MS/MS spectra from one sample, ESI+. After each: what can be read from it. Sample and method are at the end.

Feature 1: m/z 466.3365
#1 75.0266 [100] "C3H7S+"
#2 81.0701 [9] "C6H9+"
#3 92.0529 [29] "C3H10NS+"
#4 95.0856 [12] "C7H11+"
#5 107.0856 [11] "C8H11+"
#6 109.1014 [10] "C8H13+"
#7 121.1012 [10] "C9H13+"
#8 133.1013 [7] "C10H13+"
#9 135.0804 [9] "C9H11O+"
#10 135.1168 [12] "C10H15+"
#11 147.1168 [10] "C11H15+"
#12 159.1169 [8] "C12H15+"
#13 161.1327 [9] "C12H17+"
#14 175.1119 [12] "C12H15O+"
#15 201.1640 [6] "C15H21+"
#16 215.1799 [8] "C16H23+"
#17 339.2686 [13] "C24H35O+ loss of C3H13NO2S"
#18 413.3038 [13]
#19 430.3135 [25] "C27H44NOS+ loss of 2 H2O"
#20 431.3173 [14]
#21 448.3245 [42] "C27H46NO2S+ loss of H2O"
#22 449.3289 [12]
-> Likely formula C27H47NO3S ([M+H]+, ion C27H48NO3S+). Eluted at 4.7 min.
Candidates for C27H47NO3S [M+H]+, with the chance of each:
- 0.16 CSCCNC(=O)CCC(C)C1CCC2C3CCC4CC(O)CCC4(C)C3CC(O)C12C
- 0.11 CSCCNC(=O)CCC(C)C1CCC2C3C(O)CC4CC(O)CCC4(C)C3CCC12C
- 0.03 CSCCNC(=O)CCC(C)C1CCC2C3CC(O)C4CC(O)CCC4(C)C3CCC12C (in silico)
- 0.70 not listed

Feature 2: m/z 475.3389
#1 69.0702 [5] "C5H9+"
#2 81.0701 [16] "C6H9+"
#3 85.0650 [5] "C5H9O+"
#4 93.0699 [8] "C7H9+"
#5 95.0855 [15] "C7H11+"
#6 107.0856 [12] "C8H11+"
#7 109.1014 [15] "C8H13+"
#8 119.0856 [7] "C9H11+"
#9 121.1013 [13] "C9H13+"
#10 123.1169 [8] "C9H15+"
#11 133.1010 [9] "C10H13+"
#12 135.1169 [8] "C10H15+"
#13 145.1012 [7] "C11H13+"
#14 147.1170 [10] "C11H15+"
#15 149.0963 [24] "C10H13O+"
#16 149.1325 [5] "C11H17+"
#17 159.1170 [9] "C12H15+"
#18 161.1328 [8] "C12H17+"
#19 187.1485 [5] "C14H19+"
#20 189.1278 [5] "C13H17O+"
#21 439.3196 [6]
#22 475.3399 [100] "precursor"
-> The ion is C27H48NaO5+. Another ion of the same compound would help confirm this. Eluted at 4.4 min.

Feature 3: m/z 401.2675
#1 81.0701 [16] "C6H9+"
#2 93.0701 [9] "C7H9+"
#3 95.0855 [17] "C7H11+"
#4 105.0701 [8] "C8H9+"
#5 107.0855 [14] "C8H11+"
#6 109.1013 [11] "C8H13+"
#7 119.0855 [13] "C9H11+"
#8 121.1012 [12] "C9H13+"
#9 133.1013 [9] "C10H13+"
#10 145.1014 [8] "C11H13+"
#11 159.1169 [7] "C12H15+"
#12 161.1325 [8] "C12H17+"
#13 165.0913 [10] "C10H13O2+"
#14 173.1325 [7] "C13H17+"
#15 199.1482 [8] "C15H19+"
#16 211.1484 [13] "C16H19+ loss of C9H18O4"
#17 257.1535 [11] "C17H21O2+ loss of C8H16O2"
#18 365.2479 [51] "C25H33O2+ loss of 2 H2O"
#19 366.2511 [15]
#20 383.2586 [100] "C25H35O3+ loss of H2O"
#21 384.2615 [31]
#22 401.2712 [40] "precursor"
-> The ion is C25H37O4+. Eluted at 4.4 min.

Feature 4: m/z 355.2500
#1 81.0701 [17] "C6H9+"
#2 93.0700 [8] "C7H9+"
#3 95.0856 [12] "C7H11+"
#4 105.0699 [11] "C8H9+"
#5 107.0855 [11] "C8H11+"
#6 109.1013 [7] "C8H13+"
#7 119.0856 [9] "C9H11+"
#8 121.1013 [9] "C9H13+"
#9 131.0856 [8] "C10H11+"
#10 133.1013 [11] "C10H13+"
#11 135.1167 [10] "C10H15+"
#12 145.1013 [14] "C11H13+"
#13 147.1170 [13] "C11H15+"
#14 159.1170 [28] "C12H15+ loss of C8H20O5"
#15 161.1326 [15] "C12H17+ loss of C8H18O5"
#16 173.1327 [10] "C13H17+ loss of C7H18O5"
#17 185.1326 [6] "C14H17+ loss of C6H18O5"
#18 199.1480 [9]
#19 213.1639 [10]
#20 337.1769 [15]
#21 337.2527 [9]
#22 355.2496 [100] "precursor"
-> Likely formula C20H34O5 ([M+H]+, ion C20H35O5+). Eluted at 4.0 min.

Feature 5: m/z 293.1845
#1 81.0701 [4] "C6H9+"
#2 83.0857 [5] "C6H11+"
#3 108.0808 [28] "C7H10N+ loss of C9H15NO3"
#4 126.0914 [6] "C7H12NO+ loss of C9H13NO2"
#5 137.0598 [5] "C8H9O2+ loss of C8H16N2O"
#6 150.0914 [13] "C9H12NO+ loss of C7H13NO2"
#7 168.1020 [100] "C9H14NO2+ loss of C7H11NO"
#8 169.1054 [9]
#9 199.1693 [5] "C12H23O2+ loss of C4H2N2O"
#10 293.1846 [7] "precursor"
-> The ion is C16H25N2O3+. Eluted at 4.2 min.

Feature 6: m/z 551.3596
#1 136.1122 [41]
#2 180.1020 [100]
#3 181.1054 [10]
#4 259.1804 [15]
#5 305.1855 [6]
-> Unknown. Eluted at 4.9 min.

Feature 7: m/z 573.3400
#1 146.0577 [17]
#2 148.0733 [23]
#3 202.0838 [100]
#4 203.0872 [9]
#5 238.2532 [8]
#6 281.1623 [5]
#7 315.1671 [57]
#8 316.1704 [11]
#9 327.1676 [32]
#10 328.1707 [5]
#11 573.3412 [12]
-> Unassigned. Eluted at 4.9 min.

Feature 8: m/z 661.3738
#1 159.0805 [8] "C11H11O+"
#2 203.1067 [14] "C13H15O2+"
#3 267.1735 [6] "C19H23O+"
#4 285.1482 [7] "C18H21O3+"
#5 313.1791 [39] "C20H25O3+"
#6 314.1825 [7]
#7 331.1903 [100] "C20H27O4+"
#8 332.1939 [20]
-> The ion is C40H53O8+. Eluted at 4.0 min.

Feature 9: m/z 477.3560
#1 69.0703 [35] "C5H9+"
#2 81.0701 [45] "C6H9+"
#3 85.0649 [20] "C5H9O+"
#4 95.0856 [46] "C7H11+"
#5 107.0856 [37] "C8H11+"
#6 109.1013 [56] "C8H13+"
#7 119.0856 [20] "C9H11+"
#8 121.1012 [38] "C9H13+"
#9 123.1169 [25] "C9H15+"
#10 133.1012 [27] "C10H13+"
#11 135.1168 [24] "C10H15+"
#12 149.0963 [100] "C10H13O+"
#13 149.1325 [19] "C11H17+"
#14 153.0913 [22] "C9H13O2+"
#15 159.1171 [28] "C12H15+"
#16 165.0911 [24] "C10H13O2+"
#17 189.1277 [27] "C13H17O+"
#18 199.1482 [19] "C15H19+"
#19 205.1226 [20] "C13H17O2+"
#20 423.3272 [34] "C29H43O2+ loss of 3 H2O"
#21 441.3399 [30]
#22 459.3500 [35] "C29H47O4+ loss of H2O"
-> Ion formula probably C29H49O5+. Another ion of the same compound would help confirm this. Eluted at 4.7 min.

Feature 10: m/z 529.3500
#1 81.0701 [6] "C6H9+"
#2 93.0700 [4] "C7H9+"
#3 95.0856 [6] "C7H11+"
#4 107.0857 [4] "C8H11+"
#5 109.1013 [4] "C8H13+"
#6 119.0857 [3] "C9H11+"
#7 121.1012 [5] "C9H13+"
#8 123.1171 [4] "C9H15+"
#9 147.1167 [4] "C11H15+"
#10 159.1171 [3] "C12H15+"
#11 161.1325 [4] "C12H17+"
#12 181.0863 [9] "C10H13O3+"
#13 187.1119 [4] "C13H15O+"
#14 207.0993 [4] "C10H16NaO3+"
#15 217.1590 [5] "C15H21O+"
#16 237.1483 [24] "C14H21O3+"
#17 238.1521 [4]
#18 345.2386 [4] "C20H34NaO3+ loss of C10H16O3"
#19 361.2350 [3]
#20 511.3435 [17]
#21 512.3419 [5]
#22 529.3537 [100] "precursor"
-> Likely formula C30H50O6 ([M+Na]+, ion C30H50NaO6+). Eluted at 4.9 min.
Candidates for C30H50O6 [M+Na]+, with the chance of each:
- 0.06 CC(C)=CCCC(C)(O)C1CCC(C)(C2CCC(C3(C)CCC(C4(C)C=CC(C(C)(C)O)O4)O3)O2)O1 (in silico)
- 0.05 C=C(C)C1CCC(C)(C2CCC3(C)OC(C(=C)CCC(O)C4(C)CCC(C(C)(C)O)O4)CCC3O2)O1
- 0.03 C=C(C)C1CCC(C)(C2CCC3(C)OC(C(C)=CCC4OC(C(C)(C)O)CCC4(C)O)CCC3O2)O1
- 0.86 not listed

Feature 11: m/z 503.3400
#1 59.0609 [9]
#2 69.0703 [9] "C5H9+"
#3 81.0701 [24] "C6H9+"
#4 93.0698 [14] "C7H9+"
#5 95.0856 [28] "C7H11+"
#6 105.0700 [10] "C8H9+"
#7 107.0856 [17] "C8H11+"
#8 109.1012 [22] "C8H13+"
#9 119.0855 [16] "C9H11+"
#10 121.1011 [25] "C9H13+"
#11 123.1167 [13] "C9H15+"
#12 133.1016 [15] "C10H13+"
#13 135.1169 [12] "C10H15+"
#14 145.1013 [12] "C11H13+"
#15 147.1165 [13] "C11H15+"
#16 149.0958 [13] "C10H13O+"
#17 159.1167 [14] "C12H15+"
#18 161.1322 [9] "C12H17+"
#19 171.1168 [9] "C13H15+"
#20 255.1860 [9]
#21 485.3323 [14]
#22 503.3390 [100] "precursor"
-> The ion is C30H47O6+. Eluted at 4.3 min.

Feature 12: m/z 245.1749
#1 67.0546 [12] "C5H7+ loss of C8H18O4"
#2 69.0703 [20] "C5H9+ loss of C8H16O4"
#3 81.0701 [23] "C6H9+ loss of C7H16O4"
#4 83.0857 [26] "C6H11+ loss of C7H14O4"
#5 93.0700 [20] "C7H9+ loss of C6H16O4"
#6 95.0856 [13] "C7H11+ loss of C6H14O4"
#7 97.0649 [14] "C6H9O+ loss of C7H16O3"
#8 107.0856 [16] "C8H11+ loss of C5H14O4"
#9 109.1013 [8] "C8H13+ loss of C5H12O4"
#10 111.0806 [12] "C7H11O+ loss of C6H14O3"
#11 121.1013 [12] "C9H13+ loss of C4H12O4"
#12 135.1169 [10] "C10H15+ loss of C3H10O4"
#13 149.1327 [100] "C11H17+ loss of C2H8O4"
#14 150.1360 [12]
#15 159.1170 [23] "C12H15+ loss of CH10O4"
#16 167.1432 [57] "C11H19O+ loss of C2H6O3"
#17 177.1276 [18] "C12H17O+ loss of CH8O3"
#18 184.2062 [9]
#19 195.1379 [8] "C12H19O2+ loss of CH6O2"
#20 199.1690 [8] "C12H23O2+ loss of CH2O2"
#21 231.1593 [7] "C12H23O4+ loss of CH2"
#22 245.1747 [67] "precursor"
-> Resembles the [M+H]+ spectrum of Dodecanedioic acid (O=C(O)CCCCCCCCCCC(=O)O, m/z 231.1591); the precursor differs by +CH2. That gives C13H24O4 ([M+H]+). Suggests one more CH2 (methylated form or homolog). Eluted at 4.8 min.

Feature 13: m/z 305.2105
#1 95.0856 [5] "C7H11+"
#2 149.0963 [100] "C10H13O+ loss of C9H16O2"
#3 150.0996 [10]
#4 180.1021 [39]
#5 181.1055 [5]
#6 224.1245 [4]
#7 287.2006 [4] "C19H27O2+ loss of H2O"
-> Likely formula C19H28O3 ([M+H]+, ion C19H29O3+). Eluted at 4.2 min.
Candidates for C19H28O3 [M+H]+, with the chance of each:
- 0.15 Cc1cc(C)c2c(c1C)OC(C)(CCCC(C)C(=O)O)CC2 (in silico)
- 0.85 not listed

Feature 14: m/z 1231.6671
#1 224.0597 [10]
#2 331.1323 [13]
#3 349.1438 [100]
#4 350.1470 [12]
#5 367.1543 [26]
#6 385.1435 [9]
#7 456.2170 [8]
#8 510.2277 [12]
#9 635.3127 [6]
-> Not annotated. Eluted at 4.5 min.

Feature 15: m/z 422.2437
#1 108.0807 [5] "C7H10N+"
#2 130.0652 [100] "C9H8N+"
#3 131.0686 [8]
#4 168.1020 [43] "C9H14NO2+"
#5 180.1020 [25] "C10H14NO2+"
#6 293.1856 [23] "C16H25N2O3+ loss of C9H7N"
#7 294.1886 [4]
-> Likely formula C25H31N3O3 ([M+H]+, ion C25H32N3O3+). Eluted at 4.2 min.

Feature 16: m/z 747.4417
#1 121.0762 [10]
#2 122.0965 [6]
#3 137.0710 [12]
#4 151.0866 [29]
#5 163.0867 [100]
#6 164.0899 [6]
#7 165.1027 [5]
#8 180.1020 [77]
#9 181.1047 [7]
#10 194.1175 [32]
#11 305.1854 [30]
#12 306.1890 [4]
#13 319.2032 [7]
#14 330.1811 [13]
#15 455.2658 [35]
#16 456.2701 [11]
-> No annotation. Eluted at 4.3 min.

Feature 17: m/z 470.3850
#1 81.0701 [21] "C6H9+"
#2 93.0699 [12] "C7H9+"
#3 95.0856 [22] "C7H11+"
#4 107.0857 [17] "C8H11+"
#5 109.1012 [36] "C8H13+"
#6 119.0856 [14] "C9H11+"
#7 121.1012 [17] "C9H13+"
#8 133.1012 [13] "C10H13+"
#9 135.1169 [11] "C10H15+"
#10 145.1012 [23] "C11H13+"
#11 147.1169 [14] "C11H15+"
#12 159.1170 [19] "C12H15+"
#13 161.1325 [11] "C12H17+"
#14 173.1325 [13] "C13H17+"
#15 213.1636 [12] "C16H21+"
#16 253.1950 [14] "C19H25+"
#17 363.3048 [22]
#18 381.3155 [100] "C27H41O+ loss of H11NO4"
#19 382.3188 [33]
#20 399.3260 [85] "C27H43O2+ loss of H9NO3"
#21 400.3294 [28]
#22 417.3364 [33] "C27H45O3+ loss of 2 H2O + NH3"
-> Likely formula C27H48O5 ([M+NH4]+, ion C27H52NO5+). Eluted at 4.4 min.
Candidates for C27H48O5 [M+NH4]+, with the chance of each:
- 0.14 5beta-Bufol, CC(CCCC(C)(O)CO)C1CCC2C3C(O)CC4CC(O)CCC4(C)C3CC(O)C12C
- 0.08 5b-Cholestane-3a,7a,12a,24,25-pentol, CC(CCC(O)C(C)(C)O)C1CCC2C3C(O)CC4CC(O)CCC4(C)C3CC(O)C12C
- 0.05 5b-Cholestane-3a,7a,12a,23R,25-pentol, CC(CC(O)CC(C)(C)O)C1CCC2C3C(O)CC4CC(O)CCC4(C)C3CC(O)C12C
- 0.04 5beta-cholestane-3alpha,7alpha,12alpha,24,26-pentol, CC(CO)C(O)CCC(C)C1CCC2C3C(O)CC4CC(O)CCC4(C)C3CC(O)C12C
- 0.69 not listed

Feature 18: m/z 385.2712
#1 81.0701 [32] "C6H9+"
#2 93.0699 [21] "C7H9+"
#3 95.0856 [38] "C7H11+"
#4 107.0854 [28] "C8H11+"
#5 109.1013 [23] "C8H13+"
#6 121.1011 [26] "C9H13+"
#7 145.1012 [25] "C11H13+"
#8 147.1170 [21] "C11H15+"
#9 157.1015 [26] "C12H13+"
#10 159.1170 [28] "C12H15+"
#11 171.1167 [42] "C13H15+"
#12 173.1325 [46] "C13H17+"
#13 185.1324 [21] "C14H17+"
#14 197.1325 [19] "C15H17+ loss of C10H20O3"
#15 225.1638 [19] "C17H21+ loss of C8H16O3"
#16 266.2029 [27] "C20H26+•"
#17 285.1853 [22] "C19H25O2+ loss of C6H12O"
#18 287.2000 [19] "C19H27O2+ loss of C6H10O"
#19 303.1947 [30] "C19H27O3+ loss of C6H10"
#20 367.2629 [100] "C25H35O2+ loss of H2O"
#21 368.2658 [35]
#22 385.2745 [88] "precursor"
-> The ion is C25H37O3+. Class: Steroids and steroid derivatives. Eluted at 4.4 min.

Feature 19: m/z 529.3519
#1 81.0703 [4] "C6H9+"
#2 93.0702 [4] "C7H9+"
#3 95.0857 [7] "C7H11+"
#4 107.0858 [5] "C8H11+"
#5 109.1017 [4] "C8H13+"
#6 123.1170 [3] "C9H15+"
#7 133.1013 [3] "C10H13+"
#8 149.0966 [6] "C10H13O+"
#9 197.0787 [16] "C8H14NaO4+"
#10 207.1001 [3] "C10H16NaO3+"
#11 345.2422 [4]
#12 355.1881 [45] "C20H28NaO4+ loss of C10H22O2"
#13 356.1924 [8]
#14 361.2369 [5]
#15 377.2303 [3]
#16 411.1988 [3]
#17 429.2105 [4]
#18 489.3185 [3]
#19 493.3313 [3]
#20 511.3424 [9] "C30H48NaO5+ loss of H2O"
#21 512.3462 [4]
#22 529.3524 [100] "precursor"
-> Likely formula C30H50O6 ([M+Na]+, ion C30H50NaO6+). Eluted at 4.4 min.

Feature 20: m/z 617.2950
#1 120.0808 [35] "C8H10N+"
#2 146.0599 [58] "C9H8NO+"
#3 148.0750 [20] "C9H10NO+"
#4 164.0708 [61] "C9H10NO2+"
#5 166.0862 [35] "C9H12NO2+"
#6 180.1022 [58] "C10H14NO2+"
#7 194.0814 [30] "C10H12NO3+"
#8 202.0833 [23] "C7H12N3O4+"
#9 251.1172 [20] "C16H15N2O+"
#10 265.1333 [88] "C17H17N2O+"
#11 266.1376 [17]
#12 271.1443 [35] "C16H19N2O2+"
#13 285.1587 [44] "C17H21N2O2+"
#14 289.1547 [39] "C16H21N2O3+"
#15 299.1377 [21] "C17H19N2O3+"
#16 311.1383 [100] "C18H19N2O3+"
#17 312.1413 [29]
#18 335.1605 [14] "C17H23N2O5+"
#19 347.1601 [24] "C18H23N2O5+"
#20 430.2129 [90] "C26H28N3O3+ loss of C8H13NO4"
#21 431.2154 [35]
#22 436.2227 [13] "C25H30N3O4+ loss of C9H11NO3"
-> Likely formula C34H40N4O7 ([M+H]+, ion C34H41N4O7+). Eluted at 4.1 min.
Candidates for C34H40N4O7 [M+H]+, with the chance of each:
- 0.11 C=CC1=C(C)C(Cc2[nH]c(C3c4[nH]c(Cc5[nH]c(C=O)c(C)c5CC)c(C)c4C(O)C3C(=O)O)c(CCC(=O)O)c2C)NC1=O (in silico)
- 0.89 not listed

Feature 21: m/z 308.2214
#1 55.0549 [35] "C4H7+"
#2 67.0547 [51] "C5H7+"
#3 69.0703 [47] "C5H9+"
#4 81.0701 [100] "C6H9+"
#5 83.0857 [41] "C6H11+"
#6 93.0700 [65] "C7H9+"
#7 95.0856 [100] "C7H11+"
#8 99.0805 [31] "C6H11O+"
#9 107.0854 [65] "C8H11+"
#10 109.1010 [59] "C8H13+ loss of C10H17NO3"
#11 119.0856 [50] "C9H11+ loss of C9H19NO3"
#12 121.1013 [54] "C9H13+ loss of C9H17NO3"
#13 123.0807 [57] "C8H11O+ loss of C10H19NO2"
#14 123.1170 [32] "C9H15+ loss of C9H15NO3"
#15 125.0965 [34] "C8H13O+ loss of C10H17NO2"
#16 133.1012 [46] "C10H13+ loss of C8H17NO3"
#17 135.1171 [47] "C10H15+ loss of C8H15NO3"
#18 147.1167 [45] "C11H15+ loss of C7H15NO3"
#19 149.0965 [44] "C10H13O+ loss of C8H17NO2"
#20 273.1842 [40] "C18H25O2+ loss of H2O + NH3"
#21 289.1797 [32]
#22 291.1981 [50]
-> Ion formula probably C18H30NO3+. Eluted at 4.3 min.

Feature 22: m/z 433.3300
#1 69.0702 [33] "C5H9+"
#2 81.0701 [50] "C6H9+"
#3 93.0699 [32] "C7H9+"
#4 95.0857 [65] "C7H11+"
#5 107.0857 [47] "C8H11+"
#6 109.1013 [48] "C8H13+"
#7 119.0856 [100] "C9H11+"
#8 121.1013 [48] "C9H13+"
#9 133.1012 [38] "C10H13+"
#10 135.0805 [36]
#11 135.1169 [47] "C10H15+"
#12 145.1012 [30] "C11H13+"
#13 147.1169 [51] "C11H15+"
#14 149.0964 [89] "C10H13O+"
#15 159.1170 [40] "C12H15+"
#16 161.1328 [44] "C12H17+"
#17 165.0913 [61]
#18 255.2110 [33]
#19 273.2210 [36] "C19H29O+ loss of C8H16O3"
#20 397.3116 [93] "C27H41O2+ loss of 2 H2O"
#21 398.3139 [30]
#22 415.3238 [64] "C27H43O3+ loss of H2O"
-> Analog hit: Deoxycholic acid | CC(CCC(=O)O)C1CCC2C3CCC4CC(O)CCC4(C)C3CC(O)C12C | [M+H-H2O]+ | delta +58.0419 | +C3H6O. Ion formula C27H45O4+. The link is tentative. Eluted at 4.8 min.

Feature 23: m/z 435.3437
#1 69.0702 [40] "C5H9+"
#2 81.0701 [94] "C6H9+"
#3 85.0649 [40] "C5H9O+"
#4 93.0699 [54] "C7H9+"
#5 95.0856 [100] "C7H11+"
#6 107.0855 [72] "C8H11+"
#7 109.1012 [86] "C8H13+"
#8 119.0855 [55] "C9H11+"
#9 121.1012 [88] "C9H13+"
#10 125.0962 [56] "C8H13O+"
#11 133.1013 [53] "C10H13+"
#12 135.1169 [46] "C10H15+"
#13 145.1008 [51] "C11H13+"
#14 147.1167 [42] "C11H15+"
#15 149.0965 [44] "C10H13O+"
#16 149.1328 [38] "C11H17+"
#17 159.1168 [64] "C12H15+"
#18 161.1326 [48] "C12H17+"
#19 245.1369 [47]
#20 381.3163 [65] "C27H41O+ loss of 3 H2O"
#21 399.3286 [76] "C27H43O2+ loss of 2 H2O"
#22 417.3387 [32] "C27H45O3+ loss of H2O"
-> The ion is C27H47O4+. Another ion of the same compound would help confirm this. Eluted at 4.2 min.

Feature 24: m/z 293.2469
#1 67.0546 [67] "C5H7+"
#2 69.0703 [11] "C5H9+"
#3 81.0701 [98] "C6H9+"
#4 83.0857 [9] "C6H11+"
#5 93.0700 [13] "C7H9+"
#6 95.0856 [100] "C7H11+ loss of C12H22O2"
#7 96.0889 [8]
#8 107.0856 [13] "C8H11+ loss of C11H22O2"
#9 109.1013 [45] "C8H13+ loss of C11H20O2"
#10 121.1013 [15] "C9H13+ loss of C10H20O2"
#11 123.1169 [25] "C9H15+ loss of C10H18O2"
#12 131.0856 [9] "C10H11+ loss of C9H22O2"
#13 135.1169 [11] "C10H15+ loss of C9H18O2"
#14 137.1326 [15] "C10H17+ loss of C9H16O2"
#15 149.0963 [8] "C10H13O+ loss of C9H20O"
#16 149.1326 [9] "C11H17+ loss of C8H16O2"
#17 151.1482 [7] "C11H19+ loss of C8H14O2"
#18 159.1170 [10] "C12H15+ loss of C7H18O2"
#19 173.1326 [12]
#20 243.2107 [11] "C18H27+ loss of CH6O2"
#21 261.2213 [9] "C18H29O+ loss of CH4O"
#22 293.2466 [18] "precursor"
-> The ion is C19H33O2+. Eluted at 4.8 min.

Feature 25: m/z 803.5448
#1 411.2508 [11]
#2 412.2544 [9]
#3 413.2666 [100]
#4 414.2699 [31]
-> The ion is C48H76NaO8+. Eluted at 4.8 min.

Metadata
Source: Rattus norvegicus
MS platform: Q Exactive
Preparation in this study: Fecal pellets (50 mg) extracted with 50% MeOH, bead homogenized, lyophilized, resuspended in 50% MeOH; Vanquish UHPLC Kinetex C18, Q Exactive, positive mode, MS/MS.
Material: feces
Study: ONR RatStudy
